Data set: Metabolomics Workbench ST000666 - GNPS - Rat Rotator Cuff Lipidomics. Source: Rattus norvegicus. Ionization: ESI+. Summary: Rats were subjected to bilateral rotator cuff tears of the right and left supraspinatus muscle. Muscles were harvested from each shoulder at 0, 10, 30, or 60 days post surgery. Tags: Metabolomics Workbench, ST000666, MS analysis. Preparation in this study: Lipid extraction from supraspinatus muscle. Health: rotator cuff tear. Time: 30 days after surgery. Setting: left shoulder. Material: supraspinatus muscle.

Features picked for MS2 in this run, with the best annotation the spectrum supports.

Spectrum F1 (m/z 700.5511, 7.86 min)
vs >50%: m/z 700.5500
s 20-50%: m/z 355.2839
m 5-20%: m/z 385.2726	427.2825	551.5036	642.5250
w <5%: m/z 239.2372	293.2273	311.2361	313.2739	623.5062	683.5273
Composition C43H74NO6+; not identified further.
Assigned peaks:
- 239.2372 C16H31O+
- 293.2273 C22H29+
- 311.2361 C22H31O+
- 313.2739 C19H37O3+
- 355.2839 C21H39O4+
- 385.2726 C25H37O3+
- 427.2825 C27H39O4+
- 551.5036 C35H67O4+
- 623.5062 C41H67O4+ (loss of C2H7NO2)
- 642.5250 C41H70O5+•
- 683.5273 C43H71O6+ (loss of NH3)
- 700.5500 C43H74NO6+ (precursor)

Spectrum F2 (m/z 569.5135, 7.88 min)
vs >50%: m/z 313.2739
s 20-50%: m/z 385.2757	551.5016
Best ion formula, uncertain: C35H69O5+.
Assigned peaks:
- 313.2739 C19H37O3+
- 551.5016 C35H67O4+ (loss of H2O)

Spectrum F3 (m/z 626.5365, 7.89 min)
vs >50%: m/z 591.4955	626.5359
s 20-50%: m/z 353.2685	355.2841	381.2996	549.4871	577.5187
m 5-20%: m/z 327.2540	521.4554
Likely formula C37H68O6 ([M+NH4]+, ion C37H72NO6+). Likely class: Glycerolipids.
Assigned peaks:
- 327.2540 C19H35O4+
- 353.2685 C21H37O4+
- 355.2841 C21H39O4+
- 381.2996 C23H41O4+
- 521.4554 C33H61O4+
- 549.4871 C35H65O4+ (loss of C2H7NO2)
- 591.4955 C37H67O5+ (loss of H2O + NH3)
- 626.5359 C37H72NO6+ (precursor)

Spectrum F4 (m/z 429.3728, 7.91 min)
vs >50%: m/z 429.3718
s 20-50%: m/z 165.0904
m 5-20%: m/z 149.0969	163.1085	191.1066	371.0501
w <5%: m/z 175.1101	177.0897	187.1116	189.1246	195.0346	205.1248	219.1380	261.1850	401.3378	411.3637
Composition C29H49O2+; not identified further.
Assigned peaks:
- 149.0969 C10H13O+
- 165.0904 C10H13O2+
- 187.1116 C13H15O+
- 191.1066 C12H15O2+
- 219.1380 C14H19O2+
- 261.1850 C17H25O2+
- 411.3637 C29H47O+ (loss of H2O)
- 429.3718 C29H49O2+ (precursor)

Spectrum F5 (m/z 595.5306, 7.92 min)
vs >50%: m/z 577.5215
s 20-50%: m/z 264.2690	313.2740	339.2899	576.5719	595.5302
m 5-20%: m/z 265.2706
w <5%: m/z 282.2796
Best ion formula, uncertain: C37H71O5+.
Assigned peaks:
- 313.2740 C19H37O3+
- 339.2899 C21H39O3+
- 577.5215 C37H69O4+ (loss of H2O)
- 595.5302 C37H71O5+ (precursor)

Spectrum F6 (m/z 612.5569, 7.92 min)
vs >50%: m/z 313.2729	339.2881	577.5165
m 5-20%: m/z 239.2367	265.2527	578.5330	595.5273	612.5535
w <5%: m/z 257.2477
[M+NH4]+ of DG 16:0_18:1, C37H70O5 (rule-based lipid annotation).
Assigned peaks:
- 239.2367 C16H31O+
- 257.2477 C16H33O2+
- 265.2527 C18H33O+
- 313.2729 C19H37O3+
- 339.2881 C21H39O3+
- 577.5165 C37H69O4+ (loss of H2O + NH3)
- 595.5273 C37H71O5+ (loss of NH3)
- 612.5535 C37H74NO5+ (precursor)

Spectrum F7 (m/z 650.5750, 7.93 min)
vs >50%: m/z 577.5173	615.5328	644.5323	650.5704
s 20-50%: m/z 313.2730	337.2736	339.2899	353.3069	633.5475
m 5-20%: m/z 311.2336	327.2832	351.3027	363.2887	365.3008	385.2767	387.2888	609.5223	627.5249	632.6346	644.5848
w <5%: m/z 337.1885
diacylglycerol; DG 37:3; C40H72O5; [M+NH4]+.
Assigned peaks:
- 313.2730 C19H37O3+
- 337.2736 C21H37O3+
- 339.2899 C21H39O3+
- 351.3027 C26H39+
- 353.3069 C22H41O3+
- 363.2887 C23H39O3+
- 577.5173 C37H69O4+ (loss of C3H7NO)
- 615.5328 C40H71O4+ (loss of H2O + NH3)
- 633.5475 C40H73O5+ (loss of NH3)
- 650.5704 C40H76NO5+ (precursor)

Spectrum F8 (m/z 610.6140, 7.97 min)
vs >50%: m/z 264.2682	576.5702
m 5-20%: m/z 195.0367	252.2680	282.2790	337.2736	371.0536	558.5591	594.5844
Best ion formula, uncertain: C39H80NO3+.
Assigned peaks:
- 252.2680 C17H34N+
- 264.2682 C18H34N+
- 282.2790 C18H36NO+
- 558.5591 C38H72NO+ (loss of CH8O2)
- 576.5702 C38H74NO2+ (loss of CH6O)
- 594.5844 C38H76NO3+ (loss of CH4)

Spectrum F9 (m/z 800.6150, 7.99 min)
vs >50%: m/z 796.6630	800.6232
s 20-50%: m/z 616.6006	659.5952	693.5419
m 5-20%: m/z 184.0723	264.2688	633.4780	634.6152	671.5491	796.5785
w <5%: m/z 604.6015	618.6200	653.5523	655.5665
Precursor ion composition C45H87NO8P+; no structure assigned.
Assigned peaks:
- 184.0723 C9H12O4+•
- 264.2688 C18H34N+
- 604.6015 C40H78NO2+
- 616.6006 C41H78NO2+
- 618.6200 C41H80NO2+
- 634.6152 C41H80NO3+
- 653.5523 C43H73O4+
- 655.5665 C43H75O4+
- 659.5952 C43H79O4+
- 693.5419 C38H78O8P+
- 800.6232 C45H87NO8P+ (precursor)

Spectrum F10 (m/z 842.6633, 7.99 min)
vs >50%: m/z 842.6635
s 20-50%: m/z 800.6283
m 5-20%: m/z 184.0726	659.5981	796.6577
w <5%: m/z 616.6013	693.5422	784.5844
phosphatidylcholine; PC 40:2; C48H92NO8P; [M+H]+. Sum composition; the individual chains are not resolved.
Assigned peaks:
- 184.0726 C5H15NO4P+
- 616.6013 C41H78NO2+
- 659.5981 C43H79O4+
- 693.5422 C38H78O8P+
- 784.5844 C44H83NO8P+ (loss of C4H10)
- 796.6577 C47H91NO6P+ (loss of CH2O2)
- 842.6635 C48H93NO8P+ (precursor)

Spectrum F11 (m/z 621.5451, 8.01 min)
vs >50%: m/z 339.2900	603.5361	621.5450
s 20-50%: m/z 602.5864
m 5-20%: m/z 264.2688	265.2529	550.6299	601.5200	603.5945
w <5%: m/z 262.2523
Composition C39H73O5+; not identified further. Another ion of the same compound would help confirm this.
Assigned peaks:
- 265.2529 C18H33O+
- 339.2900 C21H39O3+
- 603.5361 C39H71O4+ (loss of H2O)
- 621.5450 C39H73O5+ (precursor)

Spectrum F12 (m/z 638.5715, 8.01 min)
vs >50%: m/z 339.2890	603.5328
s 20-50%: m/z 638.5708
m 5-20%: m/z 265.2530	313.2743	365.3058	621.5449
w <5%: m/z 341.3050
Level 3: DG 18:1_18:1 | C39H72O5 | [M+NH4]+.
Assigned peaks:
- 265.2530 C18H33O+
- 313.2743 C19H37O3+
- 339.2890 C21H39O3+
- 341.3050 C21H41O3+
- 365.3058 C23H41O3+
- 603.5328 C39H71O4+ (loss of H2O + NH3)
- 621.5449 C39H73O5+ (loss of NH3)
- 638.5708 C39H76NO5+ (precursor)

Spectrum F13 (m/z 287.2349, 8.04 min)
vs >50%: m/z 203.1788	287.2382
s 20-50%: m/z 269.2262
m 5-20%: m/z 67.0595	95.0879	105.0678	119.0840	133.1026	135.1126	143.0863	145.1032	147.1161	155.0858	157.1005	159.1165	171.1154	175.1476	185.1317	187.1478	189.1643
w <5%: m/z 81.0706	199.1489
Composition C20H31O+; not identified further.
Assigned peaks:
- 81.0706 C6H9+
- 143.0863 C11H11+
- 147.1161 C11H15+
- 155.0858 C12H11+
- 157.1005 C12H13+
- 159.1165 C12H15+
- 175.1476 C13H19+
- 185.1317 C14H17+
- 187.1478 C14H19+
- 189.1643 C14H21+ (loss of C6H10O)
- 199.1489 C15H19+ (loss of C5H12O)
- 203.1788 C15H23+ (loss of C5H8O)
- 269.2262 C20H29+ (loss of H2O)
- 287.2382 C20H31O+ (precursor)

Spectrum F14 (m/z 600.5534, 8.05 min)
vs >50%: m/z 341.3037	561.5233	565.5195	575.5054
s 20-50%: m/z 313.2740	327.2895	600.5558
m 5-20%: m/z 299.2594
[M+NH4]+ of DG 33:0, C36H70O5 (rule-based lipid annotation). Only the total of carbons and double bonds is known.
Assigned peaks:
- 299.2594 C18H35O3+
- 313.2740 C19H37O3+
- 327.2895 C20H39O3+
- 341.3037 C21H41O3+
- 565.5195 C36H69O4+ (loss of H2O + NH3)
- 600.5558 C36H74NO5+ (precursor)

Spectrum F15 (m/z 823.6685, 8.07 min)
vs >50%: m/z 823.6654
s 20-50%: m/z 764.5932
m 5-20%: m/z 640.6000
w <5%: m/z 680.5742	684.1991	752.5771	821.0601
[M+Na]+ of SM 41:1;O2, C46H93N2O6P.
Assigned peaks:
- 764.5932 C43H84NNaO6P+ (loss of C3H9N)
- 823.6654 C46H93N2NaO6P+ (precursor)

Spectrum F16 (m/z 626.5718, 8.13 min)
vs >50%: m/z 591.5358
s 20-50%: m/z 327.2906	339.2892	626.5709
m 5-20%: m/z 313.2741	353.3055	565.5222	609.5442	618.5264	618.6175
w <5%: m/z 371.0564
diacylglycerol; DG 35:1; C38H72O5; [M+NH4]+. Sum composition; the individual chains are not resolved.
Assigned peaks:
- 313.2741 C19H37O3+
- 327.2906 C20H39O3+
- 339.2892 C21H39O3+
- 353.3055 C22H41O3+
- 565.5222 C36H69O4+ (loss of C2H7NO)
- 591.5358 C38H71O4+ (loss of H2O + NH3)
- 609.5442 C38H73O5+ (loss of NH3)
- 626.5709 C38H76NO5+ (precursor)

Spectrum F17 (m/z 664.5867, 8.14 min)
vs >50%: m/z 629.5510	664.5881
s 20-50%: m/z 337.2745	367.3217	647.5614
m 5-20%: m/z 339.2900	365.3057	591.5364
[M+NH4]+ of DG 38:3, C41H74O5 (rule-based lipid annotation).
Assigned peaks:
- 337.2745 C21H37O3+
- 339.2900 C21H39O3+
- 365.3057 C23H41O3+
- 367.3217 C23H43O3+
- 591.5364 C38H71O4+ (loss of C3H7NO)
- 629.5510 C41H73O4+ (loss of H2O + NH3)
- 647.5614 C41H75O5+ (loss of NH3)
- 664.5881 C41H78NO5+ (precursor)

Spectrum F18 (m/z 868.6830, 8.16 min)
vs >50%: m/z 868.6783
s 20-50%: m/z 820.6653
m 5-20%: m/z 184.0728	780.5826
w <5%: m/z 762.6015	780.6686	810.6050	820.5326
Fragments are those of a phosphatidylcholine. Mass fits PC 42:3, C50H94NO8P, as [M+H]+.
Assigned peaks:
- 184.0728 C5H15NO4P+
- 762.6015 C42H85NO8P+
- 810.6050 C46H85NO8P+ (loss of C4H10)
- 868.6783 C50H95NO8P+ (precursor)

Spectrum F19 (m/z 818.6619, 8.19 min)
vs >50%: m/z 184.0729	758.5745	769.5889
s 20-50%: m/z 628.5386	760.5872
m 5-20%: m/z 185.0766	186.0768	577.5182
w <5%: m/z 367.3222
phosphatidylcholine; PC 38:0; C46H92NO8P; [M+H]+. Only the total of carbons and double bonds is known.
Assigned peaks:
- 184.0729 C5H15NO4P+
- 367.3222 C23H43O3+
- 577.5182 C37H69O4+
- 760.5872 C42H83NO8P+ (loss of C4H10)

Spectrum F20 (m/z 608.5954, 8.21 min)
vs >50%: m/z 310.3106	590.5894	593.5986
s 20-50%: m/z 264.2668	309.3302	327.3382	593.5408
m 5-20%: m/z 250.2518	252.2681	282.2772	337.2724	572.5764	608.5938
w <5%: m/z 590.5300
Head-group and chain ions give ceramide: Cer 18:1;O2/21:0, C39H77NO3, [M+H]+.
Assigned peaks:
- 250.2518 C17H32N+
- 252.2681 C17H34N+
- 310.3106 C20H40NO+
- 572.5764 C39H74NO+ (loss of 2 H2O)
- 590.5894 C39H76NO2+ (loss of H2O)
- 608.5938 C39H78NO3+ (precursor)

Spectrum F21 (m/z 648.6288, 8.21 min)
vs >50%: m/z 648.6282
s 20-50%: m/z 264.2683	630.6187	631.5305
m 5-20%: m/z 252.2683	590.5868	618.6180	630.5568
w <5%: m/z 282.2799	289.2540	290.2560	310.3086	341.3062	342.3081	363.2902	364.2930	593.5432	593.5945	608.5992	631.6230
[M+H]+ of Cer 18:1;O2/24:1, C42H81NO3 (rule-based lipid annotation).
Assigned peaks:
- 252.2683 C17H34N+
- 264.2683 C18H34N+
- 282.2799 C18H36NO+
- 289.2540 C20H33O+
- 341.3062 C21H41O3+
- 590.5868 C39H76NO2+ (loss of C3H6O)
- 608.5992 C39H78NO3+ (loss of C3H4)
- 618.6180 C41H80NO2+ (loss of CH2O)
- 630.6187 C42H80NO2+ (loss of H2O)
- 648.6282 C42H82NO3+ (precursor)

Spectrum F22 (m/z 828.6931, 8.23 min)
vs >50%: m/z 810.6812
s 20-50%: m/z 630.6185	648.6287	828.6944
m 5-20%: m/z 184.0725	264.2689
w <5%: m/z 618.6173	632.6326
Likely formula C48H93NO9 ([M+H]+, ion C48H94NO9+).
Assigned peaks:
- 264.2689 C18H34N+
- 618.6173 C41H80NO2+
- 630.6185 C42H80NO2+
- 632.6326 C42H82NO2+
- 648.6287 C42H82NO3+
- 810.6812 C48H92NO8+ (loss of H2O)
- 828.6944 C48H94NO9+ (precursor)

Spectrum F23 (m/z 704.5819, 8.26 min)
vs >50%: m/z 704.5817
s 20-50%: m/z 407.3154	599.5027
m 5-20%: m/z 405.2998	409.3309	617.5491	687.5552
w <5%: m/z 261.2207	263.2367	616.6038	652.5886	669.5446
Composition C43H78NO6+; not identified further.
Assigned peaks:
- 261.2207 C18H29O+
- 263.2367 C18H31O+
- 405.2998 C25H41O4+
- 407.3154 C25H43O4+
- 409.3309 C25H45O4+
- 599.5027 C39H67O4+
- 616.6038 C41H78NO2+ (loss of C2O4)
- 617.5491 C40H73O4+ (loss of C3H5NO2)
- 669.5446 C43H73O5+ (loss of H2O + NH3)
- 687.5552 C43H75O6+ (loss of NH3)
- 704.5817 C43H78NO6+ (precursor)

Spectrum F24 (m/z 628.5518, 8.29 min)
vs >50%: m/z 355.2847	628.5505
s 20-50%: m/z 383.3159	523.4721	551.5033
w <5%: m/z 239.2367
Composition C37H74NO6+; not identified further.
Assigned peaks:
- 239.2367 C16H31O+
- 355.2847 C21H39O4+
- 383.3159 C23H43O4+
- 523.4721 C33H63O4+
- 551.5033 C35H67O4+ (loss of C2H7NO2)
- 628.5505 C37H74NO6+ (precursor)

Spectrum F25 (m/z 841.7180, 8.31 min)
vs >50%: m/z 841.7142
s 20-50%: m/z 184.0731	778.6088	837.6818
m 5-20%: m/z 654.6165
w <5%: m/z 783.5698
Level 3: SM 44:2;O2 | C49H97N2O6P | [M+H]+.
Assigned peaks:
- 184.0731 C5H15NO4P+
- 841.7142 C49H98N2O6P+ (precursor)
